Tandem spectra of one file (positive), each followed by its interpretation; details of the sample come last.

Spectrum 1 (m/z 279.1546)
strong (>30%): 84.0807 [C5H10N+] 104.1068 128.0703 [C6H10NO2+] 130.0860 [C6H12NO2+] 221.0182 225.1231 [C11H17N2O3+ (loss of 3 H2O)]
medium (5-30%): 81.0335 [C5H5O+] 86.0963 [C5H12N+] 96.0442 [C5H6NO+] 98.0598 [C5H8NO+] 147.1125 [C6H15N2O2+] 164.1067 [C10H14NO+] 243.1335 [C11H19N2O4+ (loss of 2 H2O)] 279.1544 [precursor]
-> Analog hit: fructosyl-lysine | NC(CCCCNCC(=O)C(O)C(O)C(O)CO)C(=O)O | [M+H]+ | delta -30.0106 | -CH2O. 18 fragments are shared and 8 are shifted. So [M+H]+ of C11H22N2O6. Treat the relationship as a lead only. Observed at 0.2 min.

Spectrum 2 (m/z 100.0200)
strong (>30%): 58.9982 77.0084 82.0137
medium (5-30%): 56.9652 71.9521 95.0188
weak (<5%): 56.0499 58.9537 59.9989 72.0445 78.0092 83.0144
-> No annotation. Observed at 0.2 min.

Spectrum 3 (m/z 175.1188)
strong (>30%): 60.0559 70.0653 [C4H8N+] 116.0703 [C5H10NO2+ (loss of CH5N3)] 175.1186 [precursor]
medium (5-30%): 72.0809 [C4H10N+] 84.0443 87.0439 98.0598 [C5H8NO+ (loss of CH7N3O)] 112.0753 112.0866 [C5H10N3+ (loss of CH5NO2)] 130.0496 130.0971 [C5H12N3O+ (loss of CH3NO)] 157.0606 158.0921 [C6H12N3O2+ (loss of NH3)]
-> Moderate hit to Arginine, O=C(O)C(N)CCCNC(=N)N; C6H14N4O2 as [M+H]+. The formula is firmer than the structure. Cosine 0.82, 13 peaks. Observed at 0.3 min.

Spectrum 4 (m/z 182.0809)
strong (>30%): 87.0440 [C4H7O2+ (loss of C5H5NO)] 96.0442 [C5H6NO+ (loss of C4H6O2)] 123.0438 [C7H7O2+ (loss of C2H5NO)] 136.0755 [C8H10NO+ (loss of CH2O2)] 138.0546 [C7H8NO2+ (loss of C2H4O)] 164.0703 [C9H10NO2+ (loss of H2O)] 182.0805 [precursor]
medium (5-30%): 91.0540 [C7H7+ (loss of C2H5NO3)] 119.0489 [C8H7O+ (loss of CH5NO2)] 120.0443 [C7H6NO+ (loss of C2H6O2)] 147.0438 [C9H7O2+ (loss of H2O + NH3)] 158.9718 165.0543 [C9H9O3+ (loss of NH3)] 176.9826
-> Composition C9H12NO3+; not identified further. Observed at 0.3 min.

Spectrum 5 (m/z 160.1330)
strong (>30%): 60.0811 [C3H10N+] 101.0595 [C5H9O2+ (loss of C3H9N)] 160.1329 [precursor]
medium (5-30%): 55.0546 [C4H7+] 70.0653 [C4H8N+ (loss of C4H10O2)] 83.0491 [C5H7O+ (loss of C3H11NO)] 133.0343
weak (<5%): 59.0494 113.0706 114.0911
-> Composition C8H18NO2+; not identified further. Observed at 0.3 min.

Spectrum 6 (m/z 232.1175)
strong (>30%): 72.0802 [C4H10N+] 168.1016 [C9H14NO2+ (loss of CH2O2 + H2O)] 186.1121 [C9H16NO3+ (loss of CH2O2)] 214.1070 [C10H16NO4+ (loss of H2O)] 232.1183 [precursor]
medium (5-30%): 70.0646 [C4H8N+] 84.0807 [C5H10N+] 87.0314 100.0755 [C5H10NO+] 130.0860 [C6H12NO2+] 131.0574 150.0911 [C9H12NO+ (loss of CH6O4)] 196.0965 [C10H14NO3+ (loss of 2 H2O)] 204.1226 [C9H18NO4+ (loss of CO)]
-> Composition C10H18NO5+; not identified further. Observed at 0.3 min.

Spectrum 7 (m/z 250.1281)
strong (>30%): 84.0807 [C5H10N+] 186.1121 [C9H16NO3+ (loss of CH2O2 + H2O)] 214.1069 [C10H16NO4+ (loss of 2 H2O)] 232.1176 [C10H18NO5+ (loss of H2O)]
medium (5-30%): 72.0809 [C4H10N+] 97.0282 [C5H5O2+] 100.0755 [C5H10NO+] 129.0029 130.0860 [C6H12NO2+] 143.0186 147.0135 189.0239 196.0964 [C10H14NO3+ (loss of 3 H2O)] 250.1275 [precursor]
-> Likely formula C10H19NO6 ([M+H]+, ion C10H20NO6+). Observed at 0.3 min.
Structure candidates for C10H19NO6 [M+H]+, most likely first: 12% CC(C)C(NCC1(O)OCC(O)C1O)C(=O)O (in silico); 8% CC(C)C(NCC(=O)C(O)C(O)CO)C(=O)O; 80% other

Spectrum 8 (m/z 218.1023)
strong (>30%): 84.0807 [C5H10N+] 147.0135 154.0860 [C8H12NO2+ (loss of CH2O2 + H2O)] 172.0964 [C8H14NO3+ (loss of CH2O2)] 200.0907 [C9H14NO4+ (loss of H2O)] 218.1021 [precursor]
medium (5-30%): 70.0653 [C4H8N+] 72.0809 [C4H10N+] 87.0440 [C4H7O2+] 98.0599 [C5H8NO+] 129.0031 130.0859 [C6H12NO2+ (loss of C3H4O3)] 148.0601 [C5H10NO4+ (loss of C4H6O)] 182.0807 [C9H12NO3+ (loss of 2 H2O)]
-> Composition C9H16NO5+; not identified further. Observed at 0.3 min.

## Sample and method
Species: Mus musculus
Mass spectrometer: Q Exactive
Treatment: BBS (control)
Extract: methanol-water (1:1)
Strain: C57BL/6N
Latitude and longitude as deposited: 42.06 N, 87.67 W
Time: pre sleep deprivation
Material: stool
Sleep: sleep deprivation
Method: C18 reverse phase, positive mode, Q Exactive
Project: ONR Primary - Stool
Keywords: sleep, GNPS, ONR, Stool, Metabolomics
